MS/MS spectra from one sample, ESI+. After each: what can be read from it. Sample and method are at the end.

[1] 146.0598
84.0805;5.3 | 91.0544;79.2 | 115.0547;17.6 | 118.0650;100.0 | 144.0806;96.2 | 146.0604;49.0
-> Ion formula C9H8NO+; adduct and structure open. Possibly formed in the source. tR 68 s.
Fragment ions: 91.0544 C7H7+ (loss of C2HNO); 118.0650 C8H8N+ (loss of CO); 146.0604 C9H8NO+ precursor

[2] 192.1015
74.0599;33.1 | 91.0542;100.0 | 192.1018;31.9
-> Ion formula C11H14NO2+; adduct and structure open. tR 99 s.
Fragment ions: 74.0599 C3H8NO+; 91.0542 C7H7+; 192.1018 C11H14NO2+ precursor

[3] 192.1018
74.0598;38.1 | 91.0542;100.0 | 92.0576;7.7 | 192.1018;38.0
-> Ion formula C11H14NO2+; adduct and structure open. tR 193 s.
Fragment ions: 74.0598 C3H8NO+; 91.0542 C7H7+; 192.1018 C11H14NO2+ precursor

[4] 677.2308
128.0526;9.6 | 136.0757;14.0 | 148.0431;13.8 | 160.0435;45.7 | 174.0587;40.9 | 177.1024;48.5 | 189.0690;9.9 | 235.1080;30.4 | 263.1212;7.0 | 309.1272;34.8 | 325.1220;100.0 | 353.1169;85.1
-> Not annotated. tR 257 s.

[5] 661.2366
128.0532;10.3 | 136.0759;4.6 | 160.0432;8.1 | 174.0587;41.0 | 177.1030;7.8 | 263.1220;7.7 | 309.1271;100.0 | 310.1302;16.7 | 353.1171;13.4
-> Unassigned. tR 285 s.

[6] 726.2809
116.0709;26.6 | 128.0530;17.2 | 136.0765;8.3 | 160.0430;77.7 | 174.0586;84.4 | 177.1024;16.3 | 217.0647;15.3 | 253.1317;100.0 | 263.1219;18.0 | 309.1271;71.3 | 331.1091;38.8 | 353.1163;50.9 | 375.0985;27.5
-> Unassigned. tR 296 s.

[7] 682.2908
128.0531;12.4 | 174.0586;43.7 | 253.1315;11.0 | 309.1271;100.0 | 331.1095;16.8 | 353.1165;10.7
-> No annotation. tR 299 s.

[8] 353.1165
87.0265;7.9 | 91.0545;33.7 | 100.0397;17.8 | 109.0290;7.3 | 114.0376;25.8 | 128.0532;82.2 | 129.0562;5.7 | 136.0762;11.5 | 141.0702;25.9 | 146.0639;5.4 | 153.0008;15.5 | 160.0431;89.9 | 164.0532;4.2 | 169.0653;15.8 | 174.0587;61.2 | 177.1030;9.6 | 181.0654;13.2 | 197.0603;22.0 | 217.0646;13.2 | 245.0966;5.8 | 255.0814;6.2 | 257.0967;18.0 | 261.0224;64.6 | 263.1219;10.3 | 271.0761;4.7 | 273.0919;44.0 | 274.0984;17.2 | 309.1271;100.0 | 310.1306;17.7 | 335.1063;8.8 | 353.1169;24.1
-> Ion C16H21N2O5S+, likely [M+H]+ of C16H20N2O5S; structure open. tR 306 s.
Candidates for C16H20N2O5S [M+H]+, with the chance of each: Benzylpenicilloic acid, CC1(C)SC(C(NC(=O)Cc2ccccc2)C(=O)O)NC1C(=O)O (0.47); CC1(C)C(C(=O)O)N2C(=O)C(NC(=O)Cc3ccccc3)C2[SH]1O (0.13); CC1(C)SCC(NC(=O)OCc2ccccc2)C(=O)NC1C(=O)O (0.04); none of these (0.36)
Fragment ions: 87.0265 C4H7S+; 91.0545 C7H7+; 100.0397 C4H6NO2+; 109.0290 C6H5O2+; 114.0376 C5H8NS+; 128.0532 C6H10NS+; 136.0762 C8H10NO+; 141.0702 C11H9+; 146.0639 C6H12NOS+; 153.0008 C7H5O2S+; 160.0431 C6H10NO2S+; 164.0532 C9H10NS+; 169.0653 C12H9O+; 174.0587 C7H12NO2S+; 177.1030 C10H13N2O+; 181.0654 C13H9O+; 197.0603 C13H9O2+; 217.0646 C8H13N2O3S+; 245.0966 C10H17N2O3S+; 257.0967 C11H17N2O3S+ (loss of C5H4O2); 261.0224 C13H9O4S+ (loss of C3H12N2O); 263.1219 C14H19N2OS+ (loss of C2H2O4); 274.0984 C11H18N2O4S+•; 309.1271 C15H21N2O3S+ (loss of CO2); 335.1063 C16H19N2O4S+ (loss of H2O); 353.1169 C16H21N2O5S+ precursor

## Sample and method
Source: Mus musculus
Acquired on: impact II
Preparation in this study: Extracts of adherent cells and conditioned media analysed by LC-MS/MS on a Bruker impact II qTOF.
Dose: MOI 200
Time: 24 h post exposure
Strain: RAW264.7
Treatment: exposed to B. thailandensis
Material: conditioned medium
Data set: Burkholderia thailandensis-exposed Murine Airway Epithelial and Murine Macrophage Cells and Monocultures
